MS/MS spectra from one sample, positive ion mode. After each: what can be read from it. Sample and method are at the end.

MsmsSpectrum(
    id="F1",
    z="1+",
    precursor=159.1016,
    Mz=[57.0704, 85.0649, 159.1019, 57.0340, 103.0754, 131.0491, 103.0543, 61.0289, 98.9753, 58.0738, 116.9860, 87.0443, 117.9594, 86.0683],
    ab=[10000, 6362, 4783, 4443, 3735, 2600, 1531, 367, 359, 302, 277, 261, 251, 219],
    label=["C4H9+", "C5H9O+ (loss of C3H6O2)", "C8H15O3+ (precursor)", "C3H5O+", "C5H11O2+ (loss of C3H4O)", "", "", "", "", "", "", "", "", ""]
)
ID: Ion formula C8H15O3+; adduct and structure open. Retention time: 2.3 min.
Chance of each structure: 0.07 3-oxopropyl 3-methylbutanoate, CC(C)CC(=O)OCCC=O as [M+H]+ | 0.04 pentanoic acid 2,3-dihydroxy-propyl ester, CCCCC(=O)OCC(O)CO as [M+H-H2O]+ | 0.03 1,3-dihydroxypropan-2-yl 3-methylbutanoate, CC(C)CC(=O)OC(CO)CO as [M+H-H2O]+ | 0.86 none of these

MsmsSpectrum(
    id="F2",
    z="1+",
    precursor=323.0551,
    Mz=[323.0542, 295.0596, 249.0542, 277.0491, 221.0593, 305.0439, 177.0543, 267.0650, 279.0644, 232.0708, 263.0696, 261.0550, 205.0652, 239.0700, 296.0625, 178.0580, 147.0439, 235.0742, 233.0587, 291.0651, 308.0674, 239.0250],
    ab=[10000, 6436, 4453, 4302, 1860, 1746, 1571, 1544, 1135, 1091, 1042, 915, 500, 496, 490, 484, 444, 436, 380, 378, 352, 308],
    label=["C18H11O6+ (precursor)", "C17H11O5+ (loss of CO)", "C16H9O3+ (loss of C2H2O3)", "C17H9O4+ (loss of CH2O2)", "C15H9O2+", "", "", "C16H11O4+ (loss of C2O2)", "C17H11O4+ (loss of CO2)", "", "", "C17H9O3+ (loss of CH2O3)", "C15H9O+", "C15H11O3+ (loss of C3O3)", "", "", "", "", "C16H9O2+ (loss of C2H2O4)", "", "", ""]
)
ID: Ion formula C18H11O6+; adduct and structure open. Retention time: 2.6 min.

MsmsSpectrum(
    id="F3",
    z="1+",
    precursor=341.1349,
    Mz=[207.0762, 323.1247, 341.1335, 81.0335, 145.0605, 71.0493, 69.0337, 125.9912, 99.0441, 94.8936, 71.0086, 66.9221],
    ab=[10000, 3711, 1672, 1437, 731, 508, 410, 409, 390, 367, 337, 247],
    label=["C10H11N2O3+", "C15H19N2O6+ (loss of H2O)", "C15H21N2O7+ (precursor)", "C5H5O+", "C5H9N2O3+", "C4H7O+", "C4H5O+", "", "", "", "", ""]
)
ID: Likely formula C15H20N2O7 ([M+H]+, ion C15H21N2O7+). Retention time: 0.7 min.

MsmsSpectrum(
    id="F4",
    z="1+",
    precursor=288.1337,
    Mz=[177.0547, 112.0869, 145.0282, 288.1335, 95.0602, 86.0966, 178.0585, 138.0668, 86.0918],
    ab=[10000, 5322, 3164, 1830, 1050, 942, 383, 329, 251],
    label=["C10H9O3+", "C5H10N3+", "C9H5O2+", "C15H18N3O3+ (precursor)", "C5H7N2+", "C5H12N+", "", "", ""]
)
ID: Ion formula C15H18N3O3+; adduct and structure open. Retention time: 2.1 min.

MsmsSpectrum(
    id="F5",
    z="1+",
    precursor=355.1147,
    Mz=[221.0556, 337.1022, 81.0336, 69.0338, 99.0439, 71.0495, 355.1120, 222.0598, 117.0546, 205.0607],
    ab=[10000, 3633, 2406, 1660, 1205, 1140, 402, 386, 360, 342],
    label=["C10H9N2O4+", "C15H17N2O7+ (loss of H2O)", "C5H5O+", "C4H5O+", "C5H7O2+", "C4H7O+", "C15H19N2O8+ (precursor)", "", "", ""]
)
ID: Likely formula C15H18N2O8 ([M+H]+, ion C15H19N2O8+). Retention time: 1.0 min.

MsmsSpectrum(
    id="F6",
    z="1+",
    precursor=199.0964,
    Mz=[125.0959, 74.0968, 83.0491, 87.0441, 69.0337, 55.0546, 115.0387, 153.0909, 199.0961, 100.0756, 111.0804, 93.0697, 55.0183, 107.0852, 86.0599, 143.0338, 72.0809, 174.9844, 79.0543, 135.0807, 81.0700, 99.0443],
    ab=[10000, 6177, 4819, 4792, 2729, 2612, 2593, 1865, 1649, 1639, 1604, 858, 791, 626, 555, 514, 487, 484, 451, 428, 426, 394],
    label=["C8H13O+ (loss of C2H2O3)", "", "C5H7O+", "C4H7O2+", "C4H5O+", "C4H7+", "C5H7O3+ (loss of C5H8O)", "C9H13O2+ (loss of CH2O2)", "C10H15O4+ (precursor)", "", "C7H11O+ (loss of C3H4O3)", "C7H9+", "C3H3O+", "C8H11+ (loss of C2H4O4)", "", "C6H7O4+ (loss of C4H8)", "", "", "C6H7+", "C9H11O+ (loss of CH2O2 + H2O)", "C6H9+", ""]
)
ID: Ion formula C10H15O4+; adduct and structure open. Retention time: 0.7 min.

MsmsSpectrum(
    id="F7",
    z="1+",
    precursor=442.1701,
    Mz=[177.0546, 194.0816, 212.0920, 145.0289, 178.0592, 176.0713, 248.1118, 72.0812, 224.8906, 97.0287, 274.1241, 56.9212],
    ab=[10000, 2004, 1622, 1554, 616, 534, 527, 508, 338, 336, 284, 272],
    label=["C10H9O3+", "C10H12NO3+", "C10H14NO4+", "C9H5O2+", "", "C10H10NO2+", "C10H18NO6+", "C4H10N+", "", "", "", ""]
)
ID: Likely formula C20H27NO10 ([M+H]+, ion C20H28NO10+). Retention time: 2.6 min.

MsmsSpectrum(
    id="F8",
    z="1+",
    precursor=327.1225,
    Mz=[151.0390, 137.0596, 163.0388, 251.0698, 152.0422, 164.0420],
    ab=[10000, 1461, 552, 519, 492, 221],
    label=["C8H7O3+", "C8H9O2+", "C9H7O3+", "C16H11O3+ (loss of C3H8O2)", "", ""]
)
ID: Ion formula C19H19O5+; adduct and structure open. Retention time: 2.8 min.

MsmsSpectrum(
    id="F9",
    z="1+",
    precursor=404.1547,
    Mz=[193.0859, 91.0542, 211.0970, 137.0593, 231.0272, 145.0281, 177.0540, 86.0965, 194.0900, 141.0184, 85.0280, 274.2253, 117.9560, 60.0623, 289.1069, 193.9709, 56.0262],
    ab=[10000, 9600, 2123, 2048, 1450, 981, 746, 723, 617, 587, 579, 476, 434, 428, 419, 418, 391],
    label=["C11H13O3+", "C7H7+", "C11H15O4+", "C8H9O2+", "", "C9H5O2+", "C10H9O3+", "", "", "C6H5O4+", "C4H5O2+", "", "", "", "C16H17O5+", "", ""]
)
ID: Ion formula C17H26NO10+; adduct and structure open. Likely class: Organooxygen compounds. Retention time: 2.7 min.

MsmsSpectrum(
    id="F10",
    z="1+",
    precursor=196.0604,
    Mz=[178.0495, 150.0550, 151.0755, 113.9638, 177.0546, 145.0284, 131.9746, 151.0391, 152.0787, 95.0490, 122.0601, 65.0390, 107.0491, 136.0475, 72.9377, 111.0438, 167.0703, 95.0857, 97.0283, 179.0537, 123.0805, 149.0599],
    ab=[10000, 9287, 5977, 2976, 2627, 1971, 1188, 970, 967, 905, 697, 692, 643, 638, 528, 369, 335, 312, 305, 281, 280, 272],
    label=["C9H8NO3+ (loss of H2O)", "C8H8NO2+ (loss of CH2O2)", "", "", "", "", "", "C8H7O3+ (loss of CH3NO)", "", "C6H7O+", "C7H8NO+ (loss of C2H2O3)", "C5H5+", "C7H7O+ (loss of C2H3NO3)", "", "", "", "", "", "", "", "", ""]
)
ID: Likely formula C9H9NO4 ([M+H]+, ion C9H10NO4+). Retention time: 2.3 min.
Chance of each structure for C9H9NO4 [M+H]+: 0.33 2-Hydroxy-7-methoxy-2H-1,4-benzoxazin-3(4H)-one, COc1ccc2c(c1)OC(O)C(=O)N2 | 0.67 none of these

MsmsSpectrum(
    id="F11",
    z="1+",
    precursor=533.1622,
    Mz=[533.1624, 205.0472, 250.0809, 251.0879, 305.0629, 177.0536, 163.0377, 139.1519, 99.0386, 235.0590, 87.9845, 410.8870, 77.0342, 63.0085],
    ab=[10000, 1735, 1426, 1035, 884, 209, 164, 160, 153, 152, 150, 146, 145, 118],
    label=["C24H30NaO12+ (precursor)", "C9H10NaO4+", "C11H15NaO5+•", "", "C13H14NaO7+", "C10H9O3+", "", "", "", "", "", "", "", "CH3O3+"]
)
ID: Likely formula C24H30O12 ([M+Na]+, ion C24H30NaO12+). Retention time: 2.7 min.

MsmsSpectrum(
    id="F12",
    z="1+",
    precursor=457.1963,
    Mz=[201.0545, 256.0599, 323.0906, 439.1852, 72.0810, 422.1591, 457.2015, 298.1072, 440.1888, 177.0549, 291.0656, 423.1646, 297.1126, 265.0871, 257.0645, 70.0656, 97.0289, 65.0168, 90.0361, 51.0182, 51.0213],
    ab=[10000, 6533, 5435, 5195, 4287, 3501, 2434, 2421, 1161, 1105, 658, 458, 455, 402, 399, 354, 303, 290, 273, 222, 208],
    label=["C12H9O3+", "C14H10NO4+", "C19H15O5+", "C24H27N2O6+ (loss of H2O)", "C4H10N+", "C24H24NO6+ (loss of H2O + NH3)", "C24H29N2O7+ (precursor)", "C17H16NO4+", "", "C10H9O3+", "", "", "C18H17O4+", "", "", "", "", "", "", "", ""]
)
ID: Likely formula C24H28N2O7 ([M+H]+, ion C24H29N2O7+). Retention time: 2.5 min.
Chance of each structure for C24H28N2O7 [M+H]+: 0.15 COc1cc(C2c3cc(O)c(OC)cc3C=C(C(=O)O)C2C(=O)NCCCCN)ccc1O (in silico) | 0.85 none of these

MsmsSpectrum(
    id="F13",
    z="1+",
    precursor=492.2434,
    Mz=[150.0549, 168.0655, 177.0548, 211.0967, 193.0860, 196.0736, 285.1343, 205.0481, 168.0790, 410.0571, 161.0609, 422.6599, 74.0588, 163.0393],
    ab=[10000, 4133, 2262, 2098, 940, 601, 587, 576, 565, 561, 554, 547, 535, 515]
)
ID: No confident match or formula. Retention time: 2.5 min.

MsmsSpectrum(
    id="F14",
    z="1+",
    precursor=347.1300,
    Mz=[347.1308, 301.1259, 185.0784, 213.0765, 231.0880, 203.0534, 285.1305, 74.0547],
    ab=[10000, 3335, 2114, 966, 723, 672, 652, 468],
    label=["C13H24NaO9+ (precursor)", "C12H22NaO7+ (loss of CH2O2)", "C7H14NaO4+", "C10H13O5+", "", "C6H12NaO6+", "C12H22NaO6+ (loss of CH2O3)", ""]
)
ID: Likely formula C13H24O9 ([M+Na]+, ion C13H24NaO9+). Retention time: 0.9 min.
Chance of each structure for C13H24O9 [M+Na]+: 0.11 O=C(O)C(O)CCCCCOC1OC(CO)C(O)C(O)C1O (in silico) | 0.89 none of these

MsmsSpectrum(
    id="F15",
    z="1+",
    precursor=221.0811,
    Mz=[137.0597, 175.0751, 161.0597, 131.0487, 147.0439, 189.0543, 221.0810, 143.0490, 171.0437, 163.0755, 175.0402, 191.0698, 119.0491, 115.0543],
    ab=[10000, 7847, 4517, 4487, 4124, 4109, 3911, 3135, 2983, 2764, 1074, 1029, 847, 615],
    label=["C8H9O2+ (loss of C4H4O2)", "C11H11O2+ (loss of CH2O2)", "C10H9O2+ (loss of C2H4O2)", "C9H7O+ (loss of C3H6O3)", "C9H7O2+ (loss of C3H6O2)", "C11H9O3+ (loss of CH4O)", "C12H13O4+ (precursor)", "C10H7O+ (loss of C2H6O3)", "C11H7O2+ (loss of CH6O2)", "C10H11O2+ (loss of C2H2O2)", "", "C11H11O3+ (loss of CH2O)", "C8H7O+", "C9H7+"]
)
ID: Ion formula C12H13O4+; adduct and structure open. Retention time: 1.2 min.

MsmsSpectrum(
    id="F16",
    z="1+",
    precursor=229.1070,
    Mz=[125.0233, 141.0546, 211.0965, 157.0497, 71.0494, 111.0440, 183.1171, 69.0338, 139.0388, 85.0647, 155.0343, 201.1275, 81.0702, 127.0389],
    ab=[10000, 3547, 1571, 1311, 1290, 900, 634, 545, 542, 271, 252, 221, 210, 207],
    label=["C6H5O3+", "C7H9O3+ (loss of C4H8O2)", "C11H15O4+ (loss of H2O)", "C7H9O4+ (loss of C4H8O)", "C4H7O+", "C6H7O2+", "", "C4H5O+", "C7H7O3+ (loss of C4H10O2)", "C5H9O+", "C7H7O4+ (loss of C4H10O)", "", "", "C6H7O3+"]
)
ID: Level 2: LL-P880gamma | C11H16O5 | [M+H]+ | OC(c1cc(OC)cc(=O)o1)C(O)CCC. (Organoheterocyclic compounds / Pyrans). Retention time: 2.6 min.

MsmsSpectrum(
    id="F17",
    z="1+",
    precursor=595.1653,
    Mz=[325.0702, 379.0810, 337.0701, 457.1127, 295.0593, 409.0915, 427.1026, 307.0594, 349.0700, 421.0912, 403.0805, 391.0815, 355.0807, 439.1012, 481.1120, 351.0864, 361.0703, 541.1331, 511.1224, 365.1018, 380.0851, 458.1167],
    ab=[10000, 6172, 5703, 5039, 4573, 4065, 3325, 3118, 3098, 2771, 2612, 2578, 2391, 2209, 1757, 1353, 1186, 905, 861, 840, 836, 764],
    label=["C18H13O6+", "", "C19H13O6+", "C23H21O10+", "C17H11O5+", "", "C22H19O9+", "C18H11O5+", "", "", "", "", "C19H15O7+", "", "C25H21O10+", "C20H15O6+", "", "C27H25O12+ (loss of 3 H2O)", "C26H23O11+ (loss of CH8O4)", "C21H17O6+", "", ""]
)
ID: Ion formula C27H31O15+; adduct and structure open. Retention time: 2.6 min.

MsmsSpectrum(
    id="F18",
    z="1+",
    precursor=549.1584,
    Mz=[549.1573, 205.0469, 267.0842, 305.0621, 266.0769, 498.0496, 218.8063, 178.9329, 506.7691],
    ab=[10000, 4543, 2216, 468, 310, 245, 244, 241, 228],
    label=["C24H30NaO13+ (precursor)", "C9H10NaO4+", "C11H16NaO6+", "C13H14NaO7+", "", "", "", "", ""]
)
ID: Likely formula C24H30O13 ([M+Na]+, ion C24H30NaO13+). Retention time: 2.3 min.
Chance of each structure for C24H30O13 [M+Na]+: 0.18 COc1cc(C(O)C(O)CO)cc(OC)c1OC1OC(COC(=O)c2ccc(O)cc2)C(O)C(O)C1O (in silico) | 0.82 none of these

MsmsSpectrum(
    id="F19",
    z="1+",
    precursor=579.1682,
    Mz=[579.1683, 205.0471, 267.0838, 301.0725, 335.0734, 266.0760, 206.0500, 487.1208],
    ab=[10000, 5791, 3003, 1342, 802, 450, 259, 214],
    label=["C25H32NaO14+ (precursor)", "C9H10NaO4+", "C11H16NaO6+", "", "C14H16NaO8+", "", "", ""]
)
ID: Likely formula C25H32O14 ([M+Na]+, ion C25H32NaO14+). Retention time: 2.4 min.
Chance of each structure for C25H32O14 [M+Na]+: 0.13 COc1cc(C(=O)OCC2OC(Oc3c(OC)cc(C(O)C(O)CO)cc3OC)C(O)C(O)C2O)ccc1O (in silico) | 0.87 none of these

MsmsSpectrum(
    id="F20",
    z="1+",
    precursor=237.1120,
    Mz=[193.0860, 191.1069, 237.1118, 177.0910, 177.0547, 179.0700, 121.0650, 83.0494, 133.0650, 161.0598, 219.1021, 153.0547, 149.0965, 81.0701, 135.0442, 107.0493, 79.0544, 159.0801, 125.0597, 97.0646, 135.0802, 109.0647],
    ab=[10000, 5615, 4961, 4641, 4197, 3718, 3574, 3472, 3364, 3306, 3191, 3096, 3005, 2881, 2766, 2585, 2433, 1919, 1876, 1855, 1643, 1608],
    label=["C11H13O3+ (loss of C2H4O)", "C12H15O2+ (loss of CH2O2)", "C13H17O4+ (precursor)", "C11H13O2+ (loss of C2H4O2)", "C10H9O3+ (loss of C3H8O)", "C10H11O3+ (loss of C3H6O)", "C8H9O+", "C5H7O+", "C9H9O+", "C10H9O2+ (loss of C3H8O2)", "C13H15O3+ (loss of H2O)", "C8H9O3+ (loss of C5H8O)", "C10H13O+ (loss of C3H4O3)", "C6H9+", "C8H7O2+", "C7H7O+", "C6H7+", "C11H11O+ (loss of C2H6O3)", "C7H9O2+", "C6H9O+", "C9H11O+", "C7H9O+"]
)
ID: Ion formula C13H17O4+; adduct and structure open. Retention time: 2.3 min.

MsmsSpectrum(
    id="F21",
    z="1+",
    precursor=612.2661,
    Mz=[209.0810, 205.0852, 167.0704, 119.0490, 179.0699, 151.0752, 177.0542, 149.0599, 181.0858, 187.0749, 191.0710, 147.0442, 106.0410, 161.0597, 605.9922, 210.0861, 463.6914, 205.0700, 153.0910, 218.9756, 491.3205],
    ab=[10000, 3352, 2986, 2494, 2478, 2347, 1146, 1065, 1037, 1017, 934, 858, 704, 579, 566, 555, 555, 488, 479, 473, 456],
    label=["C11H13O4+", "C12H13O3+", "C9H11O3+", "C8H7O+", "C10H11O3+", "C9H11O2+", "C10H9O3+", "C9H9O2+", "C10H13O3+", "C12H11O2+", "C11H11O3+", "C9H7O2+", "", "C10H9O2+", "", "", "", "C8H13O6+", "C9H13O2+", "", ""]
)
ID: Likely formula C29H38O13 ([M+NH4]+, ion C29H42NO13+). Retention time: 2.2 min.

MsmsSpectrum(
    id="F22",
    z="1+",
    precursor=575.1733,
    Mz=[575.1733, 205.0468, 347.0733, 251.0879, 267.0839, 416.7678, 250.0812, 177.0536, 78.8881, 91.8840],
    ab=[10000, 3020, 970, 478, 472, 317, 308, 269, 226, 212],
    label=["C26H32NaO13+ (precursor)", "C9H10NaO4+", "C15H16NaO8+", "C11H16NaO5+", "C11H16NaO6+", "", "C11H15NaO5+•", "C10H9O3+", "", ""]
)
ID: Likely formula C26H32O13 ([M+Na]+, ion C26H32NaO13+). Retention time: 2.7 min.

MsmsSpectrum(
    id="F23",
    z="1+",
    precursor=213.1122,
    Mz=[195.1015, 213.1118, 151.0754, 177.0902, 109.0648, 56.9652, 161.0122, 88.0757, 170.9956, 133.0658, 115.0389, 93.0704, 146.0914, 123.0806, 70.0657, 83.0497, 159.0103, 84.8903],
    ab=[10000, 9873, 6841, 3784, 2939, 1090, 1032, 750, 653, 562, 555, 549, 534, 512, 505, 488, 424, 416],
    label=["C11H15O3+ (loss of H2O)", "C11H17O4+ (precursor)", "C9H11O2+ (loss of C2H6O2)", "C11H13O2+ (loss of 2 H2O)", "C7H9O+", "", "", "", "", "", "C5H7O3+ (loss of C6H10O)", "C7H9+", "", "C8H11O+ (loss of C3H6O3)", "", "C5H7O+", "", ""]
)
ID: Ion formula C11H17O4+; adduct and structure open. Retention time: 2.1 min.

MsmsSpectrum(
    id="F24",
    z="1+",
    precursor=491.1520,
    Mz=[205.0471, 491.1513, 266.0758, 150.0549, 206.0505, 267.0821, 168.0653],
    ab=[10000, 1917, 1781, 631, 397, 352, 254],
    label=["C9H10NaO4+", "C22H28NaO11+ (precursor)", "C11H15NaO6+•", "", "", "", ""]
)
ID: Likely formula C22H28O11 ([M+Na]+, ion C22H28NaO11+). Retention time: 2.6 min.
Chance of each structure for C22H28O11 [M+Na]+: 0.19 COc1cc(C(=O)C(CO)Oc2c(OC)cc(C(O)C(O)CO)cc2OC)cc(OC)c1O (in silico) | 0.81 none of these

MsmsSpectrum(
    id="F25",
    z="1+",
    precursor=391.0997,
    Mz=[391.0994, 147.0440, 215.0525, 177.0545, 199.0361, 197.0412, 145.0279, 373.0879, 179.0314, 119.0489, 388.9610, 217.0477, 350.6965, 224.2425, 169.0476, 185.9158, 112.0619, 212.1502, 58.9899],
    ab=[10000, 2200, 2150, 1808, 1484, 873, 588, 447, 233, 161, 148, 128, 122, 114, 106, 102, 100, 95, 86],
    label=["C17H20NaO9+ (precursor)", "C9H7O2+", "C7H12NaO6+", "C10H9O3+", "C10H8NaO3+", "C7H10NaO5+", "C9H5O2+", "C17H18NaO8+ (loss of H2O)", "C7H8NaO4+", "C8H7O+", "", "C10H10NaO4+", "", "", "C6H10NaO4+", "", "", "", ""]
)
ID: C17H20NaO9+ fits the precursor and fragments; [M+Na]+ of C17H20O9. Structure not assigned. Retention time: 2.6 min.

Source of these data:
Source given for the study: C57BL/6N
Instrument: Q Exactive
Preparation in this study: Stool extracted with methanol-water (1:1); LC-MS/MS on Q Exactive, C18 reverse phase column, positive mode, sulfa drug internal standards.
Material: rodent bedding
Method: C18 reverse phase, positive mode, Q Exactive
Latitude and longitude as deposited: 42.06 N, 87.67 W
Time: post stress
Extract: methanol-water (1:1)
Study: ONR Primary - Stool
